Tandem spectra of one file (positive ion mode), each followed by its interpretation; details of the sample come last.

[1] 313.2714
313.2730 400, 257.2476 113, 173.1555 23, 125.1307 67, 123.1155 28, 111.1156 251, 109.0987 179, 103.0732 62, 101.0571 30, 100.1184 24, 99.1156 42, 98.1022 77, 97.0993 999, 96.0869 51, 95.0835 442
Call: Composition C19H37O3+; not identified further. Confidence 1.00. Observed at 12.4 min.
Peak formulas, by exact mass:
- 313.2730 = C19H37O3+ (precursor)
- 257.2476 = C16H33O2+ (C3H4O lost)
- 125.1307 = C9H17+
- 111.1156 = C8H15+
- 109.0987 = C8H13+
- 103.0732 = C5H11O2+
- 99.1156 = C7H15+
- 97.0993 = C7H13+
- 95.0835 = C7H11+

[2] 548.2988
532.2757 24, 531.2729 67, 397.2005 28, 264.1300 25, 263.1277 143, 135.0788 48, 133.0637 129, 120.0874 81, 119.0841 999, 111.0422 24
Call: Level 4: C22H42N7O9+. Observed at 12.5 min.
Peak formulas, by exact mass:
- 531.2729 = C22H39N6O9+ (NH3 lost)
- 135.0788 = C9H11O+
- 133.0637 = C9H9O+
- 119.0841 = C9H11+

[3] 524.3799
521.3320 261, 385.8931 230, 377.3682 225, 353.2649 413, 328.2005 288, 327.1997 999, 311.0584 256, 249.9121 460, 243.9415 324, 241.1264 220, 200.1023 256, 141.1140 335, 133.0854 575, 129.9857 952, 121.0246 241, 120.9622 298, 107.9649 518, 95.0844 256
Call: No annotation. Observed at 12.7 min.

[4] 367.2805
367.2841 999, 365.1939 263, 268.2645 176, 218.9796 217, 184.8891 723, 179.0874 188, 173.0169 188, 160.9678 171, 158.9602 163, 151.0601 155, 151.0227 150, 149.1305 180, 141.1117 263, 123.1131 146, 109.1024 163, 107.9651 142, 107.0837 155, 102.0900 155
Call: Not annotated. Observed at 13.1 min.

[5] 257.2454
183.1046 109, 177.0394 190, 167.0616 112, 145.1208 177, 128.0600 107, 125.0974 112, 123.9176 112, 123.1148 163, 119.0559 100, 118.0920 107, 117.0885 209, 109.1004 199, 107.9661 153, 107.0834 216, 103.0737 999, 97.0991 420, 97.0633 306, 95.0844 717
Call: Composition C16H33O2+; not identified further. Class: Fatty Acyls. Confidence 0.98. Observed at 13.2 min.
Chance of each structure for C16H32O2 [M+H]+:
- 0.46 Methyl pentadecanoate, CCCCCCCCCCCCCCC(=O)OC
- 0.54 not listed
Peak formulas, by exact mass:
- 145.1208 = C8H17O2+
- 123.1148 = C9H15+
- 117.0885 = C6H13O2+
- 109.1004 = C8H13+
- 107.0834 = C8H11+
- 103.0737 = C5H11O2+
- 97.0991 = C7H13+
- 97.0633 = C6H9O+
- 95.0844 = C7H11+

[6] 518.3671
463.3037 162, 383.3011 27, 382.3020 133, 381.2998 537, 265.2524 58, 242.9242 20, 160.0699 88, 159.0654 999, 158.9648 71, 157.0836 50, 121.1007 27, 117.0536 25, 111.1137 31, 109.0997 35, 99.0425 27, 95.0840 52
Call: Composition C27H52NO8+; not identified further. Confidence 1.00. Observed at 13.5 min.
Peak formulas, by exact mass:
- 265.2524 = C18H33O+
- 159.0654 = C7H11O4+
- 157.0836 = C8H13O3+
- 95.0840 = C7H11+

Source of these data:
Organisms in the study include: Xenorhabdus, Photorhabdus
Instrument: impact
Preparation in this study: Bacterial culture extracts analysed by UPLC-HRMS on a Bruker impact QTOF instrument.
Dataset: Xenorhabdus Photorhabdus GoetheUni
Tags: Xenorhabdus, Photorhabus
